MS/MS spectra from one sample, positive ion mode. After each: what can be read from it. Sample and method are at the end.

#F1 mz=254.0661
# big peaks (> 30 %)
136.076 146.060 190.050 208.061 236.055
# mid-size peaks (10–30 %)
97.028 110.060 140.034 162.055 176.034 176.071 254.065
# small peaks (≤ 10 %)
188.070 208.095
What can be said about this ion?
Ion C11H12NO6+, likely [M+H]+ of C11H11NO6; structure open. Retention time: 92 s.
Fragment ions: 97.028: C5H5O2+; 110.060: C6H8NO+; 136.076: C8H10NO+; 140.034: C6H6NO3+; 146.060: C9H8NO+; 162.055: C9H8NO2+ loss of C2H4O4; 176.034: C9H6NO3+ loss of C2H6O3; 176.071: C10H10NO2+ loss of CH2O4; 190.050: C10H8NO3+ loss of CH2O2 + H2O; 208.061: C10H10NO4+ loss of CH2O2; 236.055: C11H10NO5+ loss of H2O; 254.065: C11H12NO6+ (precursor)

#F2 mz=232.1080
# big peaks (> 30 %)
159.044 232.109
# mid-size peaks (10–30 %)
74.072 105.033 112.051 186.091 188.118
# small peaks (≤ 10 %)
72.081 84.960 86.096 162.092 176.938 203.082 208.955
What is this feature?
Ion C12H14N3O2+, likely [M+H]+ of C12H13N3O2; structure open. Retention time: 93 s.
Fragment ions: 72.081: C4H10N+; 105.033: C7H5O+; 112.051: C4H6N3O+; 159.044: C10H7O2+ loss of C2H7N3; 162.092: C10H12NO+ loss of C2H2N2O; 188.118: C11H14N3+ loss of CO2; 203.082: C11H11N2O2+ loss of CH3N; 232.109: C12H14N3O2+ (precursor)

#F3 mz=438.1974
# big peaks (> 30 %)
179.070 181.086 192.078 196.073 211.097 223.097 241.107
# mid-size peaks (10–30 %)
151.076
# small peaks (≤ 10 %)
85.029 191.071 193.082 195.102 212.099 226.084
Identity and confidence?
Ion C18H32NO11+, likely [M+NH4]+ of C18H28O11; structure open. Retention time: 94 s.
Fragment ions: 85.029: C4H5O2+; 151.076: C9H11O2+; 179.070: C10H11O3+; 181.086: C10H13O3+; 191.071: C11H11O3+; 192.078: C11H12O3+•; 195.102: C11H15O3+; 196.073: C10H12O4+•; 211.097: C11H15O4+; 223.097: C12H15O4+; 241.107: C12H17O5+

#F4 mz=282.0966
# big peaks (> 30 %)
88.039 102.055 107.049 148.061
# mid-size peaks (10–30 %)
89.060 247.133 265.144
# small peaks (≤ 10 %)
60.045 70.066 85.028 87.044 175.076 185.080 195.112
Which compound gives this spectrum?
Ion C13H16NO6+, likely [M+H]+ of C13H15NO6; structure open. Likely class: Carboxylic acids and derivatives. Retention time: 95 s.
Fragment ions: 60.045: C2H6NO+; 70.066: C4H8N+; 85.028: C4H5O2+; 87.044: C4H7O2+; 88.039: C3H6NO2+; 89.060: C4H9O2+; 102.055: C4H8NO2+; 107.049: C7H7O+; 148.061: C5H10NO4+; 175.076: C11H11O2+; 185.080: C9H13O4+ loss of C4H3NO2

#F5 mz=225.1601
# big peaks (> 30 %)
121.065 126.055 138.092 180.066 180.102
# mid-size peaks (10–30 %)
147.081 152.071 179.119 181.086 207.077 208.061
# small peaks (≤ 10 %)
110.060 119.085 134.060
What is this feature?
The ion is C12H21N2O2+. Retention time: 96 s.
Fragment ions: 110.060: C6H8NO+; 119.085: C9H11+; 121.065: C8H9O+; 126.055: C6H8NO2+ loss of C6H13N; 138.092: C8H12NO+ loss of C4H9NO; 147.081: C10H11O+ loss of C2H10N2O; 152.071: C8H10NO2+ loss of C4H11N; 179.119: C10H15N2O+ loss of C2H6O; 180.102: C10H14NO2+ loss of C2H7N
Candidates for C12H17NO2 [M+NH4]+, with the chance of each: 0.10 C4 0 N-Acyl Tyramine, CCCC(=O)NCCc1ccc(O)cc1; 0.90 none of these

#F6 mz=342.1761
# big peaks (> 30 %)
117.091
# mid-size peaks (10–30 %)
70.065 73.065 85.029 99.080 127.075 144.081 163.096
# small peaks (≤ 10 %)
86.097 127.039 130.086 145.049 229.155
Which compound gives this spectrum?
The ion is C13H28NO9+. Likely class: Fatty Acyls. Retention time: 96 s.
Fragment ions: 73.065: C4H9O+; 85.029: C4H5O2+; 99.080: C6H11O+; 117.091: C6H13O2+; 127.039: C6H7O3+; 127.075: C7H11O2+; 145.049: C6H9O4+; 163.096: C7H15O4+

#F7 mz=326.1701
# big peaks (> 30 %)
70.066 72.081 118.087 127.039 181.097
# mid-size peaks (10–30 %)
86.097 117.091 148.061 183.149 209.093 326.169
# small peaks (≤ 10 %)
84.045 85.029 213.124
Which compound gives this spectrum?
The ion is C15H24N3O5+. Retention time: 97 s.
Fragment ions: 70.066: C4H8N+; 72.081: C4H10N+; 84.045: C4H6NO+; 85.029: C4H5O2+; 86.097: C5H12N+; 117.091: C6H13O2+; 118.087: C5H12NO2+; 127.039: C6H7O3+; 148.061: C5H10NO4+; 181.097: C9H13N2O2+; 183.149: C10H19N2O+; 209.093: C10H13N2O3+; 213.124: C10H17N2O3+; 326.169: C15H24N3O5+ (precursor)

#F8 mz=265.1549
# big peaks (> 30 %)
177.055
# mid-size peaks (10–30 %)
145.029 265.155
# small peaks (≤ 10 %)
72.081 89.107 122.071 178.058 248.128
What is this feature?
Feruloylputrescine, C14H20N2O3, [M+H]+, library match (level 2). SMILES COc1cc(C=CC(=O)NCCCCN)ccc1O. Retention time: 98 s.
Fragment ions: 72.081: C4H10N+; 89.107: C4H13N2+; 145.029: C9H5O2+; 177.055: C10H9O3+ feruloyl acylium; 248.128: C14H18NO3+ loss of NH3; 265.155: C14H21N2O3+ (precursor)

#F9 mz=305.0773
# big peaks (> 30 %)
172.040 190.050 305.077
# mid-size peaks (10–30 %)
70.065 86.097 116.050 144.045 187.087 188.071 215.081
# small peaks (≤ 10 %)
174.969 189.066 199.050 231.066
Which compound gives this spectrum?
Ion C14H13N2O6+, likely [M+H]+ of C14H12N2O6; structure open. Likely class: Carboxylic acids and derivatives. Retention time: 101 s.
Fragment ions: 70.065: C4H8N+; 116.050: C8H6N+; 144.045: C9H6NO+; 172.040: C10H6NO2+; 187.087: C11H11N2O+; 188.071: C11H10NO2+; 189.066: C10H9N2O2+; 190.050: C10H8NO3+; 199.050: C11H7N2O2+; 215.081: C12H11N2O2+ loss of C2H2O4; 231.066: C13H11O4+ loss of CH2N2O2; 305.077: C14H13N2O6+ (precursor)
Candidates for C14H12N2O6 [M+H]+, with the chance of each: 0.17 2-(2-oxo-1,2-dihydroquinoline-4-carboxamido)succinic acid, O=C(O)CC(NC(=O)c1cc(O)nc2ccccc12)C(=O)O; 0.83 none of these

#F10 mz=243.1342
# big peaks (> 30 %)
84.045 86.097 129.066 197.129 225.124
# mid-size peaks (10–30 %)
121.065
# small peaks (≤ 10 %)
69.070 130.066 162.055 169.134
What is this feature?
Ion C11H19N2O4+, likely [M+H]+ of C11H18N2O4; structure open. Likely class: Carboxylic acids and derivatives. Retention time: 101 s.
Fragment ions: 69.070: C5H9+; 84.045: C4H6NO+; 86.097: C5H12N+; 121.065: C8H9O+; 129.066: C5H9N2O2+; 130.066: C9H8N+; 162.055: C9H8NO2+ loss of C2H11NO2; 169.134: C9H17N2O+ loss of C2H2O3; 197.129: C10H17N2O2+ loss of CH2O2; 225.124: C11H17N2O3+ loss of H2O
Candidates for C11H18N2O4 [M+H]+, with the chance of each: 0.07 3-(5-butan-2-yl-3,6-dioxopiperazin-2-yl)propanoic acid, CCC(C)C1NC(=O)C(CCC(=O)O)NC1=O; 0.06 PyroglutamylIsoleucine, CCC(C)C(NC(=O)C1CCC(=O)N1)C(=O)O; 0.05 Pyroglutamylleucine, CC(C)CC(NC(=O)C1CCC(=O)N1)C(=O)O; 0.82 none of these

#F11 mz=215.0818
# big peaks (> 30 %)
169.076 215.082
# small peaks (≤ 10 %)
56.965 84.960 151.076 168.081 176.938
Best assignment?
Best ion formula, uncertain: C12H11N2O2+. Co-elutes with F9, which gives this ion as a fragment: possibly formed in the source. Retention time: 103 s.
Fragment ions: 169.076: C11H9N2+ loss of CH2O2; 215.082: C12H11N2O2+ (precursor)

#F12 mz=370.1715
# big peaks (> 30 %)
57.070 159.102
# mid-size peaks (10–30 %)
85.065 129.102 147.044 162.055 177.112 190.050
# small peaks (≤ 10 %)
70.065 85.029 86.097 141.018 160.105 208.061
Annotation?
Ion C14H28NO10+, likely [M+NH4]+ of C14H24O10; structure open. Retention time: 103 s.
Fragment ions: 57.070: C4H9+; 85.029: C4H5O2+; 85.065: C5H9O+; 141.018: C6H5O4+; 147.044: C9H7O2+; 159.102: C8H15O3+; 162.055: C9H8NO2+; 177.112: C8H17O4+; 190.050: C10H8NO3+

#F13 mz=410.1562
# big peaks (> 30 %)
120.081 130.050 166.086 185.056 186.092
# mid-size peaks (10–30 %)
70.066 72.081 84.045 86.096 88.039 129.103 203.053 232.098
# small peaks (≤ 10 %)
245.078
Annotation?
Ion C18H24N3O8+, likely [M+H]+ of C18H23N3O8; structure open. Retention time: 103 s.
Fragment ions: 70.066: C4H8N+; 72.081: C4H10N+; 84.045: C4H6NO+; 86.096: C5H12N+; 88.039: C3H6NO2+; 120.081: C8H10N+; 129.103: C6H13N2O+; 130.050: C5H8NO3+; 166.086: C9H12NO2+; 185.056: C7H9N2O4+; 186.092: C12H12NO+; 203.053: C6H9N3O5+•; 232.098: C13H14NO3+; 245.078: C9H13N2O6+
Candidates for C18H23N3O8 [M+H]+, with the chance of each: 0.11 NC(CC(=O)O)C(=O)NC(CCC(=O)NC(Cc1ccccc1)C(=O)O)C(=O)O (in silico); 0.89 none of these

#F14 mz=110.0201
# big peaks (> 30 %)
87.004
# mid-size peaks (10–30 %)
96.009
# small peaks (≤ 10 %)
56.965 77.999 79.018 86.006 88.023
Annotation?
No confident match or formula. Retention time: 105 s.

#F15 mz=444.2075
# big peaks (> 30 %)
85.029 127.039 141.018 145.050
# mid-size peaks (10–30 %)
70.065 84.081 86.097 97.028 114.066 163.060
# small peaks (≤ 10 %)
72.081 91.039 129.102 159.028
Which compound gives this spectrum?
Ion C17H34NO12+, likely [M+NH4]+ of C17H30O12; structure open. Likely class: Fatty Acyls. Retention time: 105 s.
Fragment ions: 85.029: C4H5O2+; 91.039: C3H7O3+; 97.028: C5H5O2+; 127.039: C6H7O3+; 141.018: C6H5O4+; 145.050: C6H9O4+; 159.028: C6H7O5+; 163.060: C6H11O5+

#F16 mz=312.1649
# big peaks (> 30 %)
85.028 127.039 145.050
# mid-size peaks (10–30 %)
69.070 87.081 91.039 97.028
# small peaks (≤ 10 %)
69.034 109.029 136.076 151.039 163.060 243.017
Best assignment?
Ion C12H26NO8+, likely [M+NH4]+ of C12H22O8; structure open. Retention time: 105 s.
Fragment ions: 69.034: C4H5O+; 69.070: C5H9+; 85.028: C4H5O2+; 87.081: C5H11O+; 91.039: C3H7O3+; 97.028: C5H5O2+; 109.029: C6H5O2+; 127.039: C6H7O3+; 145.050: C6H9O4+; 151.039: C8H7O3+; 163.060: C6H11O5+

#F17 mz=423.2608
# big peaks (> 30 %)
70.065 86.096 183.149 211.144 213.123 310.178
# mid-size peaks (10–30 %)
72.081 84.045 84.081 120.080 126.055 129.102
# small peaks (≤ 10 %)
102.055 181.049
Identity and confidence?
Ion C21H35N4O5+, likely [M+H]+ of C21H34N4O5; structure open. Likely class: Polypeptides. Retention time: 107 s.
Fragment ions: 70.065: C4H8N+; 72.081: C4H10N+; 84.045: C4H6NO+; 84.081: C5H10N+; 86.096: C5H12N+; 102.055: C4H8NO2+; 120.080: C8H10N+; 126.055: C6H8NO2+; 129.102: C6H13N2O+; 181.049: C9H9O4+; 183.149: C10H19N2O+; 211.144: C11H19N2O2+; 213.123: C10H17N2O3+
Candidates for C21H34N4O5 [M+H]+, with the chance of each: 0.12 CC(C)CC(N)C(=O)N1CCCC1C(=O)N1CCCC1C(=O)N1CCCC1C(=O)O (in silico); 0.09 CCC(C)C(N)C(=O)N1CCCC1C(=O)N1CCCC1C(=O)N1CCCC1C(=O)O (in silico); 0.79 none of these

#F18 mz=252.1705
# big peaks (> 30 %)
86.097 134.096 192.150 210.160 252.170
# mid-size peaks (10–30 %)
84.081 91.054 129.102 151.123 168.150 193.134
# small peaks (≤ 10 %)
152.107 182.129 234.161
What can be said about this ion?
Best ion formula, uncertain: C13H22N3O2+. Retention time: 107 s.
Fragment ions: 84.081: C5H10N+; 86.097: C5H12N+; 91.054: C7H7+; 129.102: C6H13N2O+; 134.096: C9H12N+; 151.123: C9H15N2+; 152.107: C9H14NO+; 168.150: C9H18N3+ loss of C4H4O2; 182.129: C9H16N3O+ loss of C4H6O; 192.150: C11H18N3+ loss of C2H4O2; 193.134: C11H17N2O+ loss of C2H5NO; 210.160: C11H20N3O+ loss of C2H2O; 234.161: C13H20N3O+ loss of H2O; 252.170: C13H22N3O2+ (precursor)

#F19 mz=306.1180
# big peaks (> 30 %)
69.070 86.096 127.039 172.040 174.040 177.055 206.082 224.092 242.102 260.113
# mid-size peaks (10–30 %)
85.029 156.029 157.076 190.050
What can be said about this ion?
The ion is C12H20NO8+. Retention time: 108 s.
Fragment ions: 69.070: C5H9+; 85.029: C4H5O2+; 86.096: C5H12N+; 127.039: C6H7O3+; 156.029: C6H6NO4+; 172.040: C10H6NO2+; 174.040: C6H8NO5+; 177.055: C10H9O3+; 190.050: C10H8NO3+; 206.082: C11H12NO3+; 224.092: C11H14NO4+ loss of CH6O4; 242.102: C11H16NO5+ loss of CH2O2 + H2O; 260.113: C11H18NO6+ loss of CH2O2

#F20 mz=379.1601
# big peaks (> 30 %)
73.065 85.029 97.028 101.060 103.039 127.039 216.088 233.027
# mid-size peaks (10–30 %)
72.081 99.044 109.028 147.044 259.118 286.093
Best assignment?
The ion is C16H27O10+. Retention time: 108 s.
Fragment ions: 73.065: C4H9O+; 85.029: C4H5O2+; 97.028: C5H5O2+; 99.044: C5H7O2+; 101.060: C5H9O2+; 103.039: C4H7O3+; 109.028: C6H5O2+; 127.039: C6H7O3+; 147.044: C9H7O2+; 259.118: C12H19O6+
